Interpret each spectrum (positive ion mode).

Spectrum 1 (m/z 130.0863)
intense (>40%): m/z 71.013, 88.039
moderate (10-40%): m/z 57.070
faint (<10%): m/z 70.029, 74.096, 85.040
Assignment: Ion C6H12NO2+, likely [M+H]+ of C6H11NO2; structure open. Estimated probability 0.95. tR 0.0 min. Energy setting: 53.
Possible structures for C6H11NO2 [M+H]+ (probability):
- CC(C)NC(=O)C=CO (in silico): 0.09
- 3-propoxyprop-2-enamide, CCCOC=CC(N)=O: 0.03
- 3-hydroxy-N-propylprop-2-enamide, CCCNC(=O)C=CO: 0.03
- something else: 0.85
Peak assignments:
- 57.070 C4H9+ (C2H3NO2 lost)
- 70.029 C3H4NO+ (C3H8O lost)
- 71.013 C3H3O2+ (C3H9N lost)
- 74.096 C4H12N+ (C2O2 lost)
- 88.039 C3H6NO2+ (C3H6 lost)

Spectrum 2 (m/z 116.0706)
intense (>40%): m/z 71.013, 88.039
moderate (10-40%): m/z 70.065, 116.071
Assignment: Ion C5H10NO2+, likely [M+H]+ of C5H9NO2; structure open. Estimated probability 0.97. tR 0.1 min. Energy setting: 53.
Peak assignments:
- 70.065 C4H8N+ (CH2O2 lost)
- 71.013 C3H3O2+ (C2H7N lost)
- 88.039 C3H6NO2+ (C2H4 lost)
- 116.071 precursor

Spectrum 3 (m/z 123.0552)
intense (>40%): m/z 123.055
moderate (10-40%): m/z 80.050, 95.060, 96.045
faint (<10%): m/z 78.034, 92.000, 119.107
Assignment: Ion C6H7N2O+, likely [M+H]+ of C6H6N2O; structure open. Estimated probability 0.96. tR 0.5 min. Energy setting: 53.
Possible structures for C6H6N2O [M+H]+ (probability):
- Nicotinamide, NC(=O)c1cccnc1: 0.11
- Isonicotinamide, NC(=O)c1ccncc1: 0.11
- 4,5-dihydro-1H-pyrrolo[3,4-b]pyrrol-6-one, O=C1NCc2cc[nH]c21: 0.04
- something else: 0.74
Peak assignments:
- 78.034 C5H4N+ (CH3NO lost)
- 80.050 C5H6N+ (HNCO lost)
- 95.060 C5H7N2+ (CO lost)
- 96.045 C5H6NO+ (HCN lost)
- 123.055 precursor

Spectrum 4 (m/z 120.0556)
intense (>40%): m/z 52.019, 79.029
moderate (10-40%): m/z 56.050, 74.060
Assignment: Ion formula C6H6N3+; adduct and structure open. Estimated probability 0.99. tR 0.2 min. Energy setting: 53.
Peak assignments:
- 52.019 C3H2N+ (C3H4N2 lost)
- 79.029 C4H3N2+ (C2H3N lost)

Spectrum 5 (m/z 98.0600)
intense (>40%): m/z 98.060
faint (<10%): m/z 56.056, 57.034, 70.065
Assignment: Ion formula C5H8NO+; adduct and structure open. Estimated probability 0.97. tR 0.2 min. Energy setting: 53.
Possible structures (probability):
- 1-ethenyl-3-methylaziridin-2-one, C=CN1C(=O)C1C as [M+H]+: 0.06
- 3-prop-2-enylaziridin-2-one, C=CCC1NC1=O as [M+H]+: 0.04
- Proline, O=C(O)C1CCCN1 as [M+H-H2O]+: 0.04
- something else: 0.86
Peak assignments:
- 57.034 C3H5O+ (C2H3N lost)
- 70.065 C4H8N+ (CO lost)
- 98.060 precursor

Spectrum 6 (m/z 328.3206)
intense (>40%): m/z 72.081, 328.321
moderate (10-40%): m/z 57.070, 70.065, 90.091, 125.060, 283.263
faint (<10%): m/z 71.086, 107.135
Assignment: Ion C20H42NO2+, likely [M+H]+ of C20H41NO2; structure open. Class: Fatty Acyls. Estimated probability 0.97. tR 0.2 min. Energy setting: 53.
Possible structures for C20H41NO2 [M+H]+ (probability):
- 2-(dimethylamino)ethyl hexadecanoate, CCCCCCCCCCCCCCCC(=O)OCCN(C)C: 0.16
- 1-(dimethylamino)ethyl hexadecanoate, CCCCCCCCCCCCCCCC(=O)OC(C)N(C)C: 0.09
- something else: 0.75
Peak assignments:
- 57.070 C4H9+
- 70.065 C4H8N+
- 71.086 C5H11+
- 72.081 C4H10N+
- 90.091 C4H12NO+
- 283.263 C18H35O2+ (C2H7N lost)
- 328.321 precursor

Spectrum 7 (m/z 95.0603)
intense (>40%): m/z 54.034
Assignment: Ion formula C5H7N2+; adduct and structure open. Estimated probability 1.00. tR 0.4 min. Energy setting: 53.
Peak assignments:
- 54.034 C3H4N+ (C2H3N lost)

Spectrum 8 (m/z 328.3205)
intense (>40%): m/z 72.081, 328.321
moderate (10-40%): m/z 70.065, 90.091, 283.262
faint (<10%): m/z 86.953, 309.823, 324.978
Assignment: Ion C20H42NO2+, likely [M+H]+ of C20H41NO2; structure open. Class: Fatty Acyls. Estimated probability 0.96. tR 0.6 min. Energy setting: 53.
Possible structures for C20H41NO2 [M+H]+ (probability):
- 2-(dimethylamino)ethyl hexadecanoate, CCCCCCCCCCCCCCCC(=O)OCCN(C)C: 0.16
- 1-(dimethylamino)ethyl hexadecanoate, CCCCCCCCCCCCCCCC(=O)OC(C)N(C)C: 0.09
- something else: 0.75
Peak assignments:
- 70.065 C4H8N+
- 72.081 C4H10N+
- 90.091 C4H12NO+
- 328.321 precursor

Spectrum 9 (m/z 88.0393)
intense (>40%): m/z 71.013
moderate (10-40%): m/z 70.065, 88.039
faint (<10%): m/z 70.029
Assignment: Ion formula C3H6NO2+; adduct and structure open. Estimated probability 1.00. tR 0.1 min. Energy setting: 53.
Peak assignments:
- 70.029 C3H4NO+ (H2O lost)
- 71.013 C3H3O2+ (NH3 lost)
- 88.039 precursor

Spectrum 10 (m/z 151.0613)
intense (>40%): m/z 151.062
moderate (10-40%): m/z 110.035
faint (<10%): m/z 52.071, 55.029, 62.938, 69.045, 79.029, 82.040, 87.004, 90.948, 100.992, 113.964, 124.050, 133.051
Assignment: Ion formula C6H7N4O+; adduct and structure open. Class: Imidazopyrimidines. Estimated probability 1.00. tR 0.1 min. Energy setting: 53.
Peak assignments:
- 55.029 C2H3N2+ (C4H4N2O lost)
- 69.045 C3H5N2+ (C3H2N2O lost)
- 79.029 C4H3N2+ (C2H4N2O lost)
- 82.040 C3H4N3+ (C3H3NO lost)
- 110.035 C4H4N3O+ (C2H3N lost)
- 124.050 C5H6N3O+ (HCN lost)
- 133.051 C6H5N4+ (H2O lost)
- 151.062 precursor

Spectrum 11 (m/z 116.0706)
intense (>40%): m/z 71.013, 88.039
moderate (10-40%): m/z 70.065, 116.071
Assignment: Ion C5H10NO2+, likely [M+H]+ of C5H9NO2; structure open. Estimated probability 0.97. tR 0.4 min. Energy setting: 53.
Peak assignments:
- 70.065 C4H8N+ (CH2O2 lost)
- 71.013 C3H3O2+ (C2H7N lost)
- 88.039 C3H6NO2+ (C2H4 lost)
- 116.071 precursor

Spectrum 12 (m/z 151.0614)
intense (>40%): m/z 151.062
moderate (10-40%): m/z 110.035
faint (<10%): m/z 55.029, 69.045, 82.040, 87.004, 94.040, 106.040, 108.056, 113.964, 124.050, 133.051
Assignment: Ion formula C6H7N4O+; adduct and structure open. Class: Imidazopyrimidines. Estimated probability 1.00. tR 0.4 min. Energy setting: 53.
Peak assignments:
- 55.029 C2H3N2+ (C4H4N2O lost)
- 69.045 C3H5N2+ (C3H2N2O lost)
- 82.040 C3H4N3+ (C3H3NO lost)
- 94.040 C4H4N3+ (C2H3NO lost)
- 106.040 C5H4N3+ (CH3NO lost)
- 108.056 C5H6N3+ (HNCO lost)
- 110.035 C4H4N3O+ (C2H3N lost)
- 124.050 C5H6N3O+ (HCN lost)
- 133.051 C6H5N4+ (H2O lost)
- 151.062 precursor

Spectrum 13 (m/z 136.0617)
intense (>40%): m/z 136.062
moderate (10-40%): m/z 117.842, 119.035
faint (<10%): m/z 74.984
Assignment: Ion formula C5H6N5+; adduct and structure open. Estimated probability 1.00. tR 0.6 min. Energy setting: 53.
Peak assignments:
- 119.035 C5H3N4+ (NH3 lost)
- 136.062 precursor

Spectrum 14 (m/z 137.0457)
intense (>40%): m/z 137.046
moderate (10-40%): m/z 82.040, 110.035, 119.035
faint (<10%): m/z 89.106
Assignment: Ion C5H5N4O+, likely [M+H]+ of C5H4N4O; structure open. Estimated probability 0.95. tR 0.6 min. Energy setting: 53.
Possible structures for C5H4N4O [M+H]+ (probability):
- Allopurinol, Oc1ncnc2n[nH]cc12: 0.27
- Hypoxanthine, Oc1ncnc2nc[nH]c12: 0.08
- 3,4-dihydroimidazo[4,5-b]pyrazin-5-one, O=c1cnc2nc[nH]c2[nH]1: 0.06
- something else: 0.59
Peak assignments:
- 82.040 C3H4N3+ (C2HNO lost)
- 110.035 C4H4N3O+ (HCN lost)
- 119.035 C5H3N4+ (H2O lost)
- 137.046 precursor

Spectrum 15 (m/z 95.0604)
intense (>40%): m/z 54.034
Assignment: Ion formula C5H7N2+; adduct and structure open. Estimated probability 1.00. tR 0.0 min. Energy setting: 53.
Peak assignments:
- 54.034 C3H4N+ (C2H3N lost)

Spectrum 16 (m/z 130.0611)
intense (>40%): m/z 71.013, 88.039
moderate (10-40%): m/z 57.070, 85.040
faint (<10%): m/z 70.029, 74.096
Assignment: Ion C4H8N3O2+, likely [M+H]+ of C4H7N3O2; structure open. Estimated probability 0.98. tR 0.3 min. Energy setting: 53.
Peak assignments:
- 70.029 C3H4NO+ (CH4N2O lost)
- 71.013 C3H3O2+ (CH5N3 lost)
- 85.040 C3H5N2O+ (CH3NO lost)
- 88.039 C3H6NO2+ (CH2N2 lost)

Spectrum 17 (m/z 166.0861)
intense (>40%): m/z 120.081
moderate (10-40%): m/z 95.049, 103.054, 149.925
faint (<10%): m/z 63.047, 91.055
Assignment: Best structure, with high confidence: Phenylalanine, NC(Cc1ccccc1)C(=O)O (C9H11NO2, [M+H]+). Class: Carboxylic acids and derivatives. Estimated probability 0.94. tR 0.1 min. Energy setting: 53.
Possible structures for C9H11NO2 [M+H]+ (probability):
- Phenylalanine, NC(Cc1ccccc1)C(=O)O: 0.94
- something else: 0.06
Peak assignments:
- 91.055 C7H7+ benzyl/tropylium
- 95.049 C6H7O+ (C3H5NO lost)
- 103.054 C8H7+ (CH5NO2 lost)
- 120.081 C8H10N+ phenylalanine immonium

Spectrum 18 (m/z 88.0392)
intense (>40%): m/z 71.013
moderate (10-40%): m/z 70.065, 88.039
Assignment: Ion formula C3H6NO2+; adduct and structure open. Estimated probability 1.00. tR 0.4 min. Energy setting: 53.
Peak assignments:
- 71.013 C3H3O2+ (NH3 lost)
- 88.039 precursor

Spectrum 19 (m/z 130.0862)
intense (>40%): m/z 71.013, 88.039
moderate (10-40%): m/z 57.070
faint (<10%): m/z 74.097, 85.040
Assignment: Ion C6H12NO2+, likely [M+H]+ of C6H11NO2; structure open. Estimated probability 0.95. tR 0.4 min. Energy setting: 53.
Possible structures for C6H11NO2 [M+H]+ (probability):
- CC(C)NC(=O)C=CO (in silico): 0.09
- 3-propoxyprop-2-enamide, CCCOC=CC(N)=O: 0.03
- 3-hydroxy-N-propylprop-2-enamide, CCCNC(=O)C=CO: 0.03
- something else: 0.85
Peak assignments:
- 57.070 C4H9+ (C2H3NO2 lost)
- 71.013 C3H3O2+ (C3H9N lost)
- 74.097 C4H12N+ (C2O2 lost)
- 88.039 C3H6NO2+ (C3H6 lost)

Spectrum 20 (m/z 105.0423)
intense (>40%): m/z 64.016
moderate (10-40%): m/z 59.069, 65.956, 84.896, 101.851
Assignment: Ion formula C4H6N2Na+; adduct and structure open. Another ion of the same compound would help confirm this. Estimated probability 0.98. tR 0.5 min. Energy setting: 53.
Peak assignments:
- 64.016 C2H3NNa+ (C2H3N lost)

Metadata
Sample origin: Mus musculus
Mass spectrometer: Thermo Q Exactive Orbitrap
Preparation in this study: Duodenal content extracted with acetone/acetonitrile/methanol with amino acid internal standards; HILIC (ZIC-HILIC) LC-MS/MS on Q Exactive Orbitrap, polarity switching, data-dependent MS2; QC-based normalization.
Material: duodenum intestinal content
Dose: 3 µg per mouse
Treatment: intracerebroventricular leptin
Time: 4 h after injection
Sample: treatment group: Leptin
Study: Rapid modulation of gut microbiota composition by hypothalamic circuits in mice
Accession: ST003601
